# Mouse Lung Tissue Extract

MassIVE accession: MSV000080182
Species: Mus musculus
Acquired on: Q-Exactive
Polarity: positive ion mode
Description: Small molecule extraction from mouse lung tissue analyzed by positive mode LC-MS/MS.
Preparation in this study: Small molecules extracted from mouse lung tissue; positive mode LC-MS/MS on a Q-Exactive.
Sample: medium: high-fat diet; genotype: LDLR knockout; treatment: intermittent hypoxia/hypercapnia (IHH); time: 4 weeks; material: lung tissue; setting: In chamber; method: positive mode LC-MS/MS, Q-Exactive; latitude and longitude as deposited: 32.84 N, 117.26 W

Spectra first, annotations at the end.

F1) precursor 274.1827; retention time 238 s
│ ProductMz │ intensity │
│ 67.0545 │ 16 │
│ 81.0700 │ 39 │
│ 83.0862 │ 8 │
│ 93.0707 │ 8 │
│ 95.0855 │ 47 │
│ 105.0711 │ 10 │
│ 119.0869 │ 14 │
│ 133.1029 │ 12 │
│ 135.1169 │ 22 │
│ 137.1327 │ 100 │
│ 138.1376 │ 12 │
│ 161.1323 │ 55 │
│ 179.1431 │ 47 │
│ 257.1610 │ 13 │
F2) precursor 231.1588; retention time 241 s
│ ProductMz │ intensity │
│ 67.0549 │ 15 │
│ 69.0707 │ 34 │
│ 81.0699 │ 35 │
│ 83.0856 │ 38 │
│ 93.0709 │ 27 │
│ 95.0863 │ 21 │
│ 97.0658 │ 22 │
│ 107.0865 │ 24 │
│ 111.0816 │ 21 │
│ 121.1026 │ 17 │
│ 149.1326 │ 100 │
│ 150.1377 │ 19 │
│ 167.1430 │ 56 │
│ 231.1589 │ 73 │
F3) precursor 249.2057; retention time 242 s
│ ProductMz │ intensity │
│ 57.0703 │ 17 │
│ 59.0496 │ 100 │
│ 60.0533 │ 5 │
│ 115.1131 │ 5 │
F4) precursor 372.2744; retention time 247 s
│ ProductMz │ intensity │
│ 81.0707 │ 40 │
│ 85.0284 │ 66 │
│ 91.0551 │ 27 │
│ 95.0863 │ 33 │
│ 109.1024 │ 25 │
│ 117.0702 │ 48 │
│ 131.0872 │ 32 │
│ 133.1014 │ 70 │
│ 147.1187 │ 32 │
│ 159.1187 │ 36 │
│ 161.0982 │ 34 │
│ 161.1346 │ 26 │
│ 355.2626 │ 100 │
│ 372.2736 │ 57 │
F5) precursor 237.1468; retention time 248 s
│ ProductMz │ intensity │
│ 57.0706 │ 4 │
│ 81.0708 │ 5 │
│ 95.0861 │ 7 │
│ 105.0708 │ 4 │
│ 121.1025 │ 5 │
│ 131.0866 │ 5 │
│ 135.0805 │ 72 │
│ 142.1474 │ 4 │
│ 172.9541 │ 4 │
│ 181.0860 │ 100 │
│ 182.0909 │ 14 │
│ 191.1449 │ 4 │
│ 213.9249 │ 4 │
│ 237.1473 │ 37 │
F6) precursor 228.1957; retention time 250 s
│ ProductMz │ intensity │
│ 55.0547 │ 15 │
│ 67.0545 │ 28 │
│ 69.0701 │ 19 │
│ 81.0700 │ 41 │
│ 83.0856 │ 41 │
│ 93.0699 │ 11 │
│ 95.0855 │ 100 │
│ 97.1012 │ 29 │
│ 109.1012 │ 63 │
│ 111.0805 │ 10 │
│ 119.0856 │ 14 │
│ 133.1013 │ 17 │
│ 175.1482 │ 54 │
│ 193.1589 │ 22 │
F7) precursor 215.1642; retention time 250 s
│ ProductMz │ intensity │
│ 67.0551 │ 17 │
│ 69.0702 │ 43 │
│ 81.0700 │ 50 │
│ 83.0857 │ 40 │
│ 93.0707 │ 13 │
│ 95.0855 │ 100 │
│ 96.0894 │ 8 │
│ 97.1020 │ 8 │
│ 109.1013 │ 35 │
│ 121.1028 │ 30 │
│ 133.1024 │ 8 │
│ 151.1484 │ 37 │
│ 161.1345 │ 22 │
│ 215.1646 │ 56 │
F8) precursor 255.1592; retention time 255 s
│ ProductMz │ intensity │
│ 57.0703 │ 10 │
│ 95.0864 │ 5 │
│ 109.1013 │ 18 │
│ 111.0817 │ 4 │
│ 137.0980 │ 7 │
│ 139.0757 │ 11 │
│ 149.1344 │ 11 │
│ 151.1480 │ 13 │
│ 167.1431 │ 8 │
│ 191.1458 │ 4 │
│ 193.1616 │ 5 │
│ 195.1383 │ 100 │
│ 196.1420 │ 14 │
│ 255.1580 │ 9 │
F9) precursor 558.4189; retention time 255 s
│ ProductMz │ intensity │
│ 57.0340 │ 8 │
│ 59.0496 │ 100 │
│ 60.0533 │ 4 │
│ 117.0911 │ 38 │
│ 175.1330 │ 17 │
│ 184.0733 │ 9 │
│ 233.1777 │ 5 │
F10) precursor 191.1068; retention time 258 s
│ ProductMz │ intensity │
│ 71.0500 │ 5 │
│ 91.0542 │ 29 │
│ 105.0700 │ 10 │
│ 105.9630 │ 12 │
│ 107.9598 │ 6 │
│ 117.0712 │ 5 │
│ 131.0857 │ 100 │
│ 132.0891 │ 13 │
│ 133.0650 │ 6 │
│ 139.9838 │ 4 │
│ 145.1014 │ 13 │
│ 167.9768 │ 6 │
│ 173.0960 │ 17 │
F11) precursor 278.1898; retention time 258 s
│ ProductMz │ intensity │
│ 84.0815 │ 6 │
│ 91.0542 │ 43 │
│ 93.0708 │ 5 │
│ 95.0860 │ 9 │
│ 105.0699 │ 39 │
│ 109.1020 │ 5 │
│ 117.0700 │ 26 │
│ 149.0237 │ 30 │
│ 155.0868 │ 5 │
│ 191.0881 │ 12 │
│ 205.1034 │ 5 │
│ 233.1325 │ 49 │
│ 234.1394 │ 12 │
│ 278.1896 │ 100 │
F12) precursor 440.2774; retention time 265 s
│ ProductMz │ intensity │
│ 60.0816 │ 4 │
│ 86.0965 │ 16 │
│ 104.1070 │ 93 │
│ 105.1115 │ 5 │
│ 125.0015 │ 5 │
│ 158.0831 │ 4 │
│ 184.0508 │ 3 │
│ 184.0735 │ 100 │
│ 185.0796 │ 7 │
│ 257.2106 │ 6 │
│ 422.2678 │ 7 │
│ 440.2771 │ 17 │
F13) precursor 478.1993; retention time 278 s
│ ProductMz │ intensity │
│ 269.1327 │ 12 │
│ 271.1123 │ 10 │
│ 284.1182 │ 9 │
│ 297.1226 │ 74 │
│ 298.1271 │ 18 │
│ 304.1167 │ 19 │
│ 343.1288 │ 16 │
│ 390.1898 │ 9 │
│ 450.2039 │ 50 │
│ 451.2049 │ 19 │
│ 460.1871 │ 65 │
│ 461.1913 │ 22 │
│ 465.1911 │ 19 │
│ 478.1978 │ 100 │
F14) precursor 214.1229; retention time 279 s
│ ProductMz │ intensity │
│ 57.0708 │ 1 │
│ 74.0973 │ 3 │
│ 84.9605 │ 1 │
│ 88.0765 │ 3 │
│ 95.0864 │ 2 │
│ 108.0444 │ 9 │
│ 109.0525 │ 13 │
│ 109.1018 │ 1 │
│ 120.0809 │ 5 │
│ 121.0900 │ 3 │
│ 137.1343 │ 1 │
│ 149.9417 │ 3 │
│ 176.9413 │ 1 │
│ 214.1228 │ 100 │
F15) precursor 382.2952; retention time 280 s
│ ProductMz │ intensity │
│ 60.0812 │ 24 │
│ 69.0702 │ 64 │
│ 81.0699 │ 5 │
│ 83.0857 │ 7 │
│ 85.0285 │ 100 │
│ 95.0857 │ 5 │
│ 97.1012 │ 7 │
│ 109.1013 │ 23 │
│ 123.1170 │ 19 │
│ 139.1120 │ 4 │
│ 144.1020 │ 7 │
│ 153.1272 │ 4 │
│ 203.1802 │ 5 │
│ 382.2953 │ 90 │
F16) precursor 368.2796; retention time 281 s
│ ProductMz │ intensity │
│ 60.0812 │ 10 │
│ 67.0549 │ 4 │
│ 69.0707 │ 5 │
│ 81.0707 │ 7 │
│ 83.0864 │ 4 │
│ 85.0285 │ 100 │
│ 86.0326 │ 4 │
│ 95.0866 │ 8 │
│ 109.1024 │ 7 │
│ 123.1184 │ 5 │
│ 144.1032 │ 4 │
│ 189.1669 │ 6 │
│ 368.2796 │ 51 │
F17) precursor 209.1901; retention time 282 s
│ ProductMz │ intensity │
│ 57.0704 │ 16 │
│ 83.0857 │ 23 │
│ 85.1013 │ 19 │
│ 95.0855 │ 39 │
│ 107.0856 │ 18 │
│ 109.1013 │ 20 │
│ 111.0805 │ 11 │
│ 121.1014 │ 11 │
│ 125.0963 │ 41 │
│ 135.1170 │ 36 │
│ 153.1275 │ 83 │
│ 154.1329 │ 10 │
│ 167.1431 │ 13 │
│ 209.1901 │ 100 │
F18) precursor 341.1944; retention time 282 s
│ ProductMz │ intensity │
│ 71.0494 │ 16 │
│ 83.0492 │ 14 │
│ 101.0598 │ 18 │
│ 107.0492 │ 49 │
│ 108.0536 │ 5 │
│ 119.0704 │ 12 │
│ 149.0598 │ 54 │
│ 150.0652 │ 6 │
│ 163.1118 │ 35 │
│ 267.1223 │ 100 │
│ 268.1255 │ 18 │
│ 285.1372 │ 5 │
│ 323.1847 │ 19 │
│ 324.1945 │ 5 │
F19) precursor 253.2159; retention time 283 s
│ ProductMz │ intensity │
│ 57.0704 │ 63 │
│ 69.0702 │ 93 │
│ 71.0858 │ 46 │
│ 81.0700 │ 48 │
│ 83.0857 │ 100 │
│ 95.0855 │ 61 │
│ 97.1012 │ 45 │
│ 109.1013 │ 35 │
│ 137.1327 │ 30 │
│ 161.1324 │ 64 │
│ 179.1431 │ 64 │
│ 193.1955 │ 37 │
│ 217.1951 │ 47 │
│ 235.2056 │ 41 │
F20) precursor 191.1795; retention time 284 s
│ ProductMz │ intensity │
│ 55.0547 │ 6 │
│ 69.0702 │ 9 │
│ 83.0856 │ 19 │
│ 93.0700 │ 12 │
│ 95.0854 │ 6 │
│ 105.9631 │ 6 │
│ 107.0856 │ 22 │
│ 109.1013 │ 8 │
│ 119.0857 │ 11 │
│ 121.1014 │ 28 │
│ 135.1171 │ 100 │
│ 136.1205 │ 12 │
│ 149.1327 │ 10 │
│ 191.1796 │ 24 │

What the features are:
F1 (274.1827): Ion formula C14H28NO2S+; adduct and structure open.
F2 (231.1588): Ion C12H23O4+, likely [M+H]+ of C12H22O4; structure open.
Candidates for C12H22O4 [M+H]+, with the chance of each: Dodecanedioic acid, O=C(O)CCCCCCCCCCC(=O)O 39%; other 61%
F3 (249.2057): Ion C13H29O4+, likely [M+H]+ of C13H28O4; structure open. Likely class: Organooxygen compounds.
Candidates for C13H28O4 [M+H]+, with the chance of each: Tri(propylene glycol) butyl ether, CCCCOCC(C)OCC(C)OCC(C)O 8%; 2-[2-(2-butoxypropoxy)propoxy]propan-1-ol, CCCCOC(C)COC(C)COC(C)CO 4%; 3-[3-(3-butoxypropoxy)propoxy]propan-1-ol, CCCCOCCCOCCCOCCCO 4%; other 84%
F4 (372.2744): [M+H]+ of CAR 13:1;O, C20H37NO5 (rule-based lipid annotation). The places of the oxygens and of any double bond are not determined.
F5 (237.1468): Fragments: 181.0860 C10H13O3+, 135.0805 C9H11O+, 131.0866 C10H11+, 95.0861 C7H11+, 81.0708 C6H9+, 57.0706 C4H9+. Ion formula C14H21O3+; adduct and structure open.
F6 (228.1957): Ion formula C13H26NO2+; adduct and structure open. Likely class: Fatty Acyls.
F7 (215.1642): Ion C12H23O3+, likely [M+H]+ of C12H22O3; structure open.
F8 (255.1592): Ion C14H23O4+, likely [M+H]+ of C14H22O4; structure open.
F9 (558.4189): Best structure, with high confidence: PPG (9), CC(O)COC(C)COC(C)COC(C)COC(C)COC(C)COC(C)COC(C)COC(C)CO (C27H56O10, [M+NH4]+). Likely class: Organooxygen compounds.
Candidates for C27H56O10 [M+NH4]+, with the chance of each: PPG (9), CC(O)COC(C)COC(C)COC(C)COC(C)COC(C)COC(C)COC(C)COC(C)CO 96%; other 4%
F10 (191.1068): Ion formula C12H15O2+; adduct and structure open.
F11 (278.1898): Ion formula C20H24N+; adduct and structure open.
F12 (440.2774): Level 3: LPC 12:0 | C20H42NO7P | [M+H]+.
F13 (478.1993): Ion formula C26H28N3O6+; adduct and structure open.
F14 (214.1229): Ion C14H16NO+, likely [M+H]+ of C14H15NO; structure open. Likely class: Benzene and substituted derivatives.
Candidates for C14H15NO [M+H]+, with the chance of each: 4-(2,6-dimethylanilino)phenol, Cc1cccc(C)c1Nc1ccc(O)cc1 7%; 4-(2-ethylanilino)phenol, CCc1ccccc1Nc1ccc(O)cc1 7%; 4-(4-ethylanilino)phenol, CCc1ccc(Nc2ccc(O)cc2)cc1 3%; other 83%
F15 (382.2952): Ion formula C22H40NO4+; adduct and structure open.
F16 (368.2796): Main product ions: 85.0285 C4H5O2+, 60.0812 C3H10N+. Ion formula C21H38NO4+; adduct and structure open. Likely class: Fatty Acyls.
F17 (209.1901): Ion formula C14H25O+; adduct and structure open.
F18 (341.1944): Ion C18H29O6+, likely [M+H]+ of C18H28O6; structure open. Likely class: Benzene and substituted derivatives.
Candidates for C18H28O6 [M+H]+, with the chance of each: CC(C)(C)c1cc(CCC(=O)OCC(CO)(CO)CO)ccc1O (in silico) 21%; other 79%
F19 (253.2159): Ion formula C16H29O2+; adduct and structure open.
F20 (191.1795): Ion formula C14H23+; adduct and structure open.
